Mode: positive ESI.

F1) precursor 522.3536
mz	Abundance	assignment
104.1068	4660	C5H14NO+
184.0732	9999	C5H15NO4P+
258.1100	284
339.2891	344
504.3446	1197	C26H51NO6P+ loss of H2O
522.3552	2595	precursor
Identity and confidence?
lysophosphatidylcholine; LPC 18:1; C26H52NO7P; [M+H]+. Retention time: 7.8 min.

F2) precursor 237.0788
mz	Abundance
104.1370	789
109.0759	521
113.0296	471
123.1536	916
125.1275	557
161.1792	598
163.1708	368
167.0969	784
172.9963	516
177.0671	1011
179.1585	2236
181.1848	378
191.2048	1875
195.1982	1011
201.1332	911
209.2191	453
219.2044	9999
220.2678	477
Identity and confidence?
Unassigned. Retention time: 10.1 min.

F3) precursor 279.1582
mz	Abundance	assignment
95.0852	3796	C7H11+ loss of C9H12O4
109.1009	3619	C8H13+ loss of C8H10O4
121.1010	1341	C9H13+ loss of C7H10O4
123.0803	1654	C8H11O+ loss of C8H12O3
123.1167	3278	C9H15+ loss of C7H8O4
135.1173	1331	C10H15+ loss of C6H8O4
137.0959	1698	C9H13O+ loss of C7H10O3
137.1327	2104	C10H17+ loss of C6H6O4
149.0232	7930	C8H5O3+ loss of C8H18O
159.1165	1233	C12H15+ loss of C4H8O4
177.1276	1220	C12H17O+ loss of C4H6O3
191.1048	1280
191.1424	1280	C13H19O+ loss of C3H4O3
209.1532	1233	C13H21O2+ loss of C3H2O2
233.1520	1197
261.1477	1854	C16H21O3+ loss of H2O
261.2210	1975
279.1567	9999	precursor
Best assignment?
Composition C16H23O4+; not identified further. Estimated probability 1.00. Retention time: 11.6 min.

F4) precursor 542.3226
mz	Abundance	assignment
104.1067	3862	C5H14NO+
124.9996	233
184.0731	9999	C5H15NO4P+
258.1100	274
524.3130	839	C28H47NO6P+ loss of H2O
542.3243	1387	precursor
Annotation?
Fragments are those of a lysophosphatidylcholine. Mass fits LPC 20:5, C28H48NO7P, as [M+H]+. Retention time: 5.8 min.

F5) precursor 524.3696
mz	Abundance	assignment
104.1068	4538	C5H14NO+
184.0733	9999	C5H15NO4P+
258.1101	298
341.3051	348
506.3599	1245	C26H53NO6P+ loss of H2O
524.3705	2661	precursor
What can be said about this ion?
[M+H]+ of LPC 18:0, C26H54NO7P (rule-based lipid annotation). Retention time: 9.1 min.

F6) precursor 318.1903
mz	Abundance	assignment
95.0851	621	C7H11+
97.0645	3369	C6H9O+
99.0437	9999	C5H7O2+
101.0592	884	C5H9O2+
109.0645	463	C7H9O+
111.0430	481	C6H7O2+
113.0596	597	C6H9O2+
115.0750	3364	C6H11O2+
123.0804	613	C8H11O+ loss of C7H17NO5
125.0595	527	C7H9O2+ loss of C8H19NO4
141.0914	399
143.0698	391
145.0496	455	C6H9O4+ loss of C9H19NO2
151.8190	338
157.0857	6342	C8H13O3+ loss of C7H15NO3
169.0857	1140	C9H13O3+ loss of C6H15NO3
301.1287	345
318.1877	1878	precursor
Identity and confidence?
C15H28NO6+; most likely C15H24O6 as [M+NH4]+. No structure assigned. Estimated probability 0.93. Retention time: 10.0 min.

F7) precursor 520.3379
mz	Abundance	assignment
104.1067	4399	C5H14NO+
184.0732	9999	C5H15NO4P+
258.1099	287
337.2737	307
502.3291	1089	C26H49NO6P+ loss of H2O
520.3395	2375	precursor
What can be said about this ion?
Fragments are those of a lysophosphatidylcholine. Mass fits LPC 18:2, C26H50NO7P, as [M+H]+. Retention time: 6.7 min.

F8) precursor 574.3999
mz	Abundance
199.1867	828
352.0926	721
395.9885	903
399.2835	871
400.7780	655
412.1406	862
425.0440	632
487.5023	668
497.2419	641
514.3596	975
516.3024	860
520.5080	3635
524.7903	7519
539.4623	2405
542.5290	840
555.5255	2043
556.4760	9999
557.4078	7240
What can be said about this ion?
No confident match or formula. Retention time: 5.6 min.

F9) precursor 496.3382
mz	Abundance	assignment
104.1067	4648	C5H14NO+
184.0731	9999	C5H15NO4P+
258.1099	257
313.2732	366
478.3288	1101	C24H49NO6P+ loss of H2O
496.3394	2671	precursor
What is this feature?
[M+H]+ of LPC 16:0, C24H50NO7P (rule-based lipid annotation). Retention time: 7.6 min.

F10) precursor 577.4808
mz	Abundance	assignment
95.0852	743	C7H11+
97.1009	565	C7H13+
109.1010	492	C8H13+
121.1010	938	C9H13+
125.0960	727	C8H13O+
139.1117	1422	C9H15O+
171.1017	490	C9H15O3+
185.1172	856	C10H17O3+
203.1279	556	C10H19O4+
279.2316	1720	C18H31O2+
375.3612	564	C26H47O+
391.3564	493	C26H47O2+ loss of C10H18O3
433.3671	936	C28H49O3+ loss of C8H16O2
513.4665	632	C35H61O2+ loss of CH2O2 + H2O
523.4500	1267	C36H59O2+ loss of 3 H2O
541.4606	4965	C36H61O3+ loss of 2 H2O
559.4711	6874	C36H63O4+ loss of H2O
577.4827	9999	precursor
Annotation?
Composition C36H65O5+; not identified further. Estimated probability 0.99. Retention time: 8.8 min.

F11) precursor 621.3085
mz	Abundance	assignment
147.1168	327	C11H15+
159.0804	608	C11H11O+
193.0412	489
213.1638	609	C16H21+
215.1431	1836	C15H19O+
223.0519	2312	C11H12O3P+
241.1948	313	C18H25+
243.1742	556	C17H23O+
271.2055	3300	C19H27O+
279.1143	3296	C15H20O3P+
335.1770	2170	C19H28O3P+
377.0910	430	C15H23O7P2+
397.0598	424	C17H19O7P2+
433.1537	2473	C19H31O7P2+ loss of C14H20
453.1224	2920	C21H27O7P2+ loss of C12H24
509.1850	6410	C25H35O7P2+ loss of C8H16
565.2480	741	C29H43O7P2+ loss of C4H8
621.3095	9999	precursor
Annotation?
C33H51O7P2+; most likely C33H50O7P2 as [M+H]+. No structure assigned. Estimated probability 0.96. Retention time: 12.0 min.
Possible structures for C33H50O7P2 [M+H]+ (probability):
  CC(C)(C)c1ccc(OP2OCC3(CO2)COP(=O)(Oc2ccc(C(C)(C)C)cc2C(C)(C)C)OC3)c(C(C)(C)C)c1 30%
  CC(C)(C)c1ccc(OP2(=O)OCC3(CO2)COP(=O)(c2ccc(C(C)(C)C)cc2C(C)(C)C)OC3)c(C(C)(C)C)c1 (in silico) 4%
  something else 66%

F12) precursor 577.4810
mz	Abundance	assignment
95.0852	520	C7H11+
121.1010	890	C9H13+
139.1117	1415	C9H15O+
185.1172	976	C10H17O3+
203.1279	498	C10H19O4+
263.2368	606	C18H31O+
279.2315	959	C18H31O2+
357.3516	537	C26H45+
375.3612	745	C26H47O+
391.3564	451	C26H47O2+ loss of C10H18O3
415.3555	528	C28H47O2+ loss of C8H18O3
429.3724	449	C29H49O2+ loss of C7H16O3
433.3672	1250	C28H49O3+ loss of C8H16O2
513.4663	739	C35H61O2+ loss of CH2O2 + H2O
523.4502	1522	C36H59O2+ loss of 3 H2O
541.4606	6074	C36H61O3+ loss of 2 H2O
559.4710	7768	C36H63O4+ loss of H2O
577.4825	9999	precursor
Identity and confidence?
Composition C36H65O5+; not identified further. Estimated probability 0.99. Retention time: 8.3 min.

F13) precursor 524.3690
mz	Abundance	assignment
104.1067	1816	C5H14NO+
184.0732	9999	C5H15NO4P+
506.3594	530	C26H53NO6P+ loss of H2O
524.3691	1116	precursor
Annotation?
lysophosphatidylcholine; LPC 18:0; C26H54NO7P; [M+H]+. Retention time: 8.8 min.

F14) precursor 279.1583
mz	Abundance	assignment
95.0852	4267	C7H11+ loss of C9H12O4
109.1010	3187	C8H13+ loss of C8H10O4
123.1167	3449	C9H15+ loss of C7H8O4
137.0965	1113	C9H13O+ loss of C7H10O3
137.1324	3036	C10H17+ loss of C6H6O4
149.0232	6410	C8H5O3+ loss of C8H18O
149.1323	1114	C11H17+ loss of C5H6O4
151.1481	1557	C11H19+ loss of C5H4O4
173.1326	1592	C13H17+ loss of C3H6O4
177.1276	1077	C12H17O+ loss of C4H6O3
191.1430	1073	C13H19O+ loss of C3H4O3
195.1376	1499	C12H19O2+ loss of C4H4O2
209.1533	1923	C13H21O2+ loss of C3H2O2
223.1696	969	C14H23O2+ loss of C2O2
243.2106	1136
261.1478	1342	C16H21O3+ loss of H2O
261.2210	2484
279.1571	9999	precursor
What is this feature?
Composition C16H23O4+; not identified further. Likely class: Benzene and substituted derivatives. Estimated probability 1.00. Retention time: 11.2 min.

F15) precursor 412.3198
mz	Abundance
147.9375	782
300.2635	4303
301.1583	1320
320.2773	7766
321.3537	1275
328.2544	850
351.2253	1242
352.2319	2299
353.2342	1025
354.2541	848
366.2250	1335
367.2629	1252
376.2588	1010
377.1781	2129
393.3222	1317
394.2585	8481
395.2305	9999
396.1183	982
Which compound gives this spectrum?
Unassigned. Retention time: 6.4 min.

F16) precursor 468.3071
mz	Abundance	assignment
104.1068	4624	C5H14NO+
184.0732	9999	C5H15NO4P+
258.1102	315
285.2423	456	C17H33O3+ loss of C5H14NO4P
450.2977	1258	C22H45NO6P+ loss of H2O
468.3083	2956	precursor
What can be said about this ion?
lysophosphatidylcholine; LPC 14:0; C22H46NO7P; [M+H]+. Retention time: 6.1 min.

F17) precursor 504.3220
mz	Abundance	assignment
121.0284	234
217.0992	447	C10H18O3P+
319.1080	516	C17H20O4P+ loss of C12H27N
375.1714	9999	C21H28O4P+ loss of C8H19N
431.2336	7162	C25H36O4P+ loss of C4H11N
447.1666	243
448.1725	373
487.2962	2020	C29H44O4P+ loss of NH3
Best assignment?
Ion formula probably C29H47NO4P+. Estimated probability 0.59. Retention time: 5.2 min.

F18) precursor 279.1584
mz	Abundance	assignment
95.0852	5705	C7H11+ loss of C9H12O4
109.1010	4507	C8H13+ loss of C8H10O4
121.1011	1658	C9H13+ loss of C7H10O4
123.1166	3484	C9H15+ loss of C7H8O4
135.1168	1888	C10H15+ loss of C6H8O4
137.0961	1383	C9H13O+ loss of C7H10O3
137.1324	3618	C10H17+ loss of C6H6O4
149.0232	6160	C8H5O3+ loss of C8H18O
149.1323	1699	C11H17+ loss of C5H6O4
151.1478	1935	C11H19+ loss of C5H4O4
173.1322	1815	C13H17+ loss of C3H6O4
177.1270	1424	C12H17O+ loss of C4H6O3
191.1427	1374	C13H19O+ loss of C3H4O3
195.1373	1535	C12H19O2+ loss of C4H4O2
209.1535	1389	C13H21O2+ loss of C3H2O2
261.1465	1438
261.2210	4805
279.1571	9999	precursor
Annotation?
C16H23O4+; most likely C16H22O4 as [M+H]+. No structure assigned. Estimated probability 0.94. Retention time: 9.9 min.

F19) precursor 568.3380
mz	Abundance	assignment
104.1067	3969	C5H14NO+
124.9997	215
184.0732	9999	C5H15NO4P+
258.1100	220
550.3286	792	C30H49NO6P+ loss of H2O
568.3389	1341	precursor
Which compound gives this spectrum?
LPC 22:6, C30H50NO7P, [M+H]+; lysophosphatidylcholine by its class-specific fragments. The chain is known only by its carbons and double bonds. Retention time: 6.4 min.

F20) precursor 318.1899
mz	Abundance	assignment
95.0855	507	C7H11+
97.0645	4245	C6H9O+
99.0438	9999	C5H7O2+
101.0594	1175	C5H9O2+
109.0644	581	C7H9O+
111.0442	535	C6H7O2+
113.0598	488	C6H9O2+
115.0752	4670	C6H11O2+
123.0806	603	C8H11O+ loss of C7H17NO5
137.0956	508	C9H13O+ loss of C6H15NO5
141.0911	500	C8H13O2+ loss of C7H15NO4
145.0494	677	C6H9O4+ loss of C9H19NO2
157.0858	7104	C8H13O3+ loss of C7H15NO3
169.0863	600	C9H13O3+ loss of C6H15NO3
203.0906	507	C9H15O5+ loss of C6H13NO
300.1995	600
301.1620	522
318.1873	2062	precursor
Best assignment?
Composition C15H28NO6+; not identified further. Estimated probability 0.99. Retention time: 5.4 min.

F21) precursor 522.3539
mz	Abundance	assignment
104.1067	4702	C5H14NO+
184.0732	9999	C5H15NO4P+
258.1099	303
339.2891	362
504.3445	1271	C26H51NO6P+ loss of H2O
522.3552	2661	precursor
Identity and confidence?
Level 3: LPC 18:1 | C26H52NO7P | [M+H]+. The chain is known only by its carbons and double bonds. Retention time: 7.6 min.

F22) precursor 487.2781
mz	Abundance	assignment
146.9817	2132	C2H5NaO4P+
176.9926	54
341.3046	1556	C21H41O3+ loss of C2H4NaO4P
363.2864	57
443.2530	303	C21H41NaO6P+ loss of C2H4O
487.2787	9999	precursor
Best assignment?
C23H45NaO7P+; most likely C23H45O7P as [M+Na]+. No structure assigned. Estimated probability 0.90. Retention time: 9.0 min.
Possible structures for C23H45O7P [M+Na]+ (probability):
  CCCCCCCCCCCCCCCCCC(=O)OCC(O)COP1(=O)OCCO1 (in silico) 19%
  something else 81%

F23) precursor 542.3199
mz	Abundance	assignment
104.1068	3977	C5H14NO+
146.9818	524	C2H5NaO4P+
337.2740	249
483.2477	9999	C23H41NaO7P+ loss of C3H9N
542.3216	1828	precursor
What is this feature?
C26H50NNaO7P+; most likely C26H50NO7P as [M+Na]+. No structure assigned. Estimated probability 0.99. Retention time: 6.7 min.

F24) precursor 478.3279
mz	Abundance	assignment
125.0000	340	C2H6O4P+
163.0157	677	C5H8O4P+
166.0630	50
181.0264	287	C5H10O5P+
184.0737	189	C5H15NO4P+
239.2373	89	C16H31O+
283.2637	86	C18H35O2+ loss of C6H14NO4P
419.2564	2126	C21H40O6P+ loss of C3H9N
420.2598	461
478.3293	9999	precursor
Annotation?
Composition C24H49NO6P+; not identified further. Estimated probability 0.99. Retention time: 7.3 min.

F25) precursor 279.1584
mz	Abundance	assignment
95.0852	7555	C7H11+ loss of C9H12O4
109.1009	5592	C8H13+ loss of C8H10O4
121.1010	1765	C9H13+ loss of C7H10O4
123.1167	5553	C9H15+ loss of C7H8O4
135.1167	1994	C10H15+ loss of C6H8O4
137.1323	5282	C10H17+ loss of C6H6O4
149.0233	4969	C8H5O3+ loss of C8H18O
149.1324	1850	C11H17+ loss of C5H6O4
151.1478	2581	C11H19+ loss of C5H4O4
173.1323	2864	C13H17+ loss of C3H6O4
177.1273	2080	C12H17O+ loss of C4H6O3
191.1428	1815	C13H19O+ loss of C3H4O3
195.1377	2933	C12H19O2+ loss of C4H4O2
209.1533	3371	C13H21O2+ loss of C3H2O2
223.1694	2060	C14H23O2+ loss of C2O2
243.2102	1970
261.2212	6370
279.1576	9999	precursor
What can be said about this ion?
C16H23O4+; most likely C16H22O4 as [M+H]+. No structure assigned. Estimated probability 0.95. Retention time: 9.1 min.
Possible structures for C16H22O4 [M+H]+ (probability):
  Dibutyl phthalate, CCCCOC(=O)c1ccccc1C(=O)OCCCC 8%
  Diisobutyl phthalate, CC(C)COC(=O)c1ccccc1C(=O)OCC(C)C 4%
  something else 88%

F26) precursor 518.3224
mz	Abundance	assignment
104.1067	4279	C5H14NO+
184.0732	9999	C5H15NO4P+
258.1099	275
335.2576	218
500.3131	963	C26H47NO6P+ loss of H2O
518.3235	2019	precursor
Annotation?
Fragments are those of a lysophosphatidylcholine. Mass fits LPC 18:3, C26H48NO7P, as [M+H]+. Retention time: 6.1 min.

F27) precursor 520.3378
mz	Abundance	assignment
104.1067	4126	C5H14NO+
184.0731	9999	C5H15NO4P+
258.1098	273
337.2734	259
502.3289	1071	C26H49NO6P+ loss of H2O
520.3391	2182	precursor
What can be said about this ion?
LPC 18:2, C26H50NO7P, [M+H]+; lysophosphatidylcholine by its class-specific fragments. Retention time: 7.0 min.

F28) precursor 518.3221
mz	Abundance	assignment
104.1068	2285	C5H14NO+
184.0732	9999	C5H15NO4P+
375.1717	421
431.2341	395
500.3131	619	C26H47NO6P+ loss of H2O
518.3235	1108	precursor
Annotation?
Fragments are those of a lysophosphatidylcholine. Mass fits LPC 18:3, C26H48NO7P, as [M+H]+. The chain is known only by its carbons and double bonds. Retention time: 5.9 min.

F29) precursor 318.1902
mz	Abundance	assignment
95.0854	958	C7H11+
97.0644	3933	C6H9O+
99.0437	9999	C5H7O2+
101.0595	839	C5H9O2+
109.0642	544	C7H9O+
109.1005	512	C8H13+
113.0596	674	C6H9O2+
115.0751	2658	C6H11O2+
121.1008	484	C9H13+ loss of C6H15NO6
123.0805	780	C8H11O+ loss of C7H17NO5
135.1162	475	C10H15+ loss of C5H13NO6
141.0915	529	C8H13O2+ loss of C7H15NO4
145.0498	492	C6H9O4+ loss of C9H19NO2
149.1325	445	C11H17+ loss of C4H11NO6
157.0856	3415	C8H13O3+ loss of C7H15NO3
169.0862	632	C9H13O3+ loss of C6H15NO3
203.0906	356
218.9245	292
Annotation?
C15H28NO6+; most likely C15H24O6 as [M+NH4]+. No structure assigned. Estimated probability 0.92. Retention time: 10.4 min.

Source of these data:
Source: Homo sapiens
MS platform: LTQ Velos ETD
Method: LC-MS/MS lipidomics positive mode
Material: blood plasma
Clinical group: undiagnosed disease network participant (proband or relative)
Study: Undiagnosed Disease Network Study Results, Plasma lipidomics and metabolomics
